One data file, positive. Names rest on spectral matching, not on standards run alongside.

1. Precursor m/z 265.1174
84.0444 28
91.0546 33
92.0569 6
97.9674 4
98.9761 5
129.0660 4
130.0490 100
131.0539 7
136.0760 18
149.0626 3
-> C13H16N2O4, seen as [M+H]+. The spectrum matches Phenylacetylglutamine, NC(=O)CCC(NC(=O)Cc1ccccc1)C(=O)O (MSI level 2). RT 59 s.
Peak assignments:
  136.0760 = C8H10NO+ (*NC(=O)Cc1ccccc1)
  130.0490 = C5H8NO3+ (*C(CCC(N)=O)C(=O)O)
  129.0660 = C5H9N2O2+
  91.0546 = C7H7+ benzyl/tropylium
  84.0444 = C4H6NO+

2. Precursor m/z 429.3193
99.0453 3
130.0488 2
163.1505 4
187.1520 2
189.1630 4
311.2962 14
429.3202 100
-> Not annotated. RT 393 s.

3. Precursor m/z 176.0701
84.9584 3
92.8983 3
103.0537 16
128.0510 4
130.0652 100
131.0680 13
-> Likely formula C10H9NO2 ([M+H]+, ion C10H10NO2+). RT 165 s.
Candidates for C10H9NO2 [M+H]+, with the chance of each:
  Indole-3-acetic acid, O=C(O)Cc1c[nH]c2ccccc12 (0.35)
  none of these (0.65)
Peak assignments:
  130.0652 = C9H8N+ (loss of CH2O2)
  103.0537 = C8H7+ (loss of C2H3NO2)

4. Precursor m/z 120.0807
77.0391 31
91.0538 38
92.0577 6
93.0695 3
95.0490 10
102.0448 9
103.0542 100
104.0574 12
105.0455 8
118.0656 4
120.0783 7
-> Composition C8H10N+; not identified further. May be an in-source fragment. RT 42 s.
Peak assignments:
  103.0542 = C8H7+ (loss of NH3)
  91.0538 = C7H7+ (loss of CH3N)
  77.0391 = C6H5+ (loss of C2H5N)

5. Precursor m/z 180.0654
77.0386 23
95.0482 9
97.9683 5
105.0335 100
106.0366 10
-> Composition C9H10NO3+; not identified further. Class: Benzene and substituted derivatives. RT 62 s.
Peak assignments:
  105.0335 = C7H5O+ (loss of C2H5NO2)
  95.0482 = C6H7O+ (loss of C3H3NO2)
  77.0386 = C6H5+

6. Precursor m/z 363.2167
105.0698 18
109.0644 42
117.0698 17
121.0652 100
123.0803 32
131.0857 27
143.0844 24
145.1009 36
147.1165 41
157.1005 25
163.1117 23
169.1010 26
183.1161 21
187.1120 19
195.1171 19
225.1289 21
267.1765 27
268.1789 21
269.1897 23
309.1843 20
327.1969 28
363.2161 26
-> Level 3: C21H30O5 | [M+H]+ | Hydrocortisone or isomer | CC12CCC(=O)C=C1CCC1C2C(O)CC2(C)C1CCC2(O)C(=O)CO. RT 261 s.
Peak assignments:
  363.2161 = C21H31O5+ precursor
  309.1843 = C21H25O2+ (loss of 3 H2O)
  269.1897 = C19H25O+ (loss of C2H6O4)
  195.1171 = C15H15+
  187.1120 = C13H15O+
  183.1161 = C14H15+
  169.1010 = C13H13+
  163.1117 = C11H15O+
  157.1005 = C12H13+
  147.1165 = C11H15+
  145.1009 = C11H13+
  131.0857 = C10H11+
  123.0803 = C8H11O+
  121.0652 = C8H9O+
  109.0644 = C7H9O+
  105.0698 = C8H9+

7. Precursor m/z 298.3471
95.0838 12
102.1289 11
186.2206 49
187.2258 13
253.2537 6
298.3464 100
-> Composition C20H44N+; not identified further. RT 406 s.
Peak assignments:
  298.3464 = C20H44N+ precursor
  186.2206 = C12H28N+

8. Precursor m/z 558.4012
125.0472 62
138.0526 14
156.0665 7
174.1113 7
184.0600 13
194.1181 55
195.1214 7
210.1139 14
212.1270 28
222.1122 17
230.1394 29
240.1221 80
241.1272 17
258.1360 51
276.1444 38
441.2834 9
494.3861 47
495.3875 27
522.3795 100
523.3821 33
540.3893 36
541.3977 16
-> Likely formula C30H55NO8 ([M+H]+, ion C30H56NO8+). RT 376 s.
Peak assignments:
  541.3977 = C30H55NO7+•
  540.3893 = C30H54NO7+ (loss of H2O)
  522.3795 = C30H52NO6+ (loss of 2 H2O)
  441.2834 = C24H41O7+
  276.1444 = C12H22NO6+
  240.1221 = C12H18NO4+
  230.1394 = C11H20NO4+
  222.1122 = C12H16NO3+
  194.1181 = C11H16NO2+
  184.0600 = C8H10NO4+
  125.0472 = C6H7NO2+•

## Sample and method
Organism or sample type: Homo sapiens
Instrument: maXis
Material: blood plasma
Dataset: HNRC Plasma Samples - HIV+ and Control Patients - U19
Tags: U19, HIV, Depression, Human, Plasma, HNRC
Accession: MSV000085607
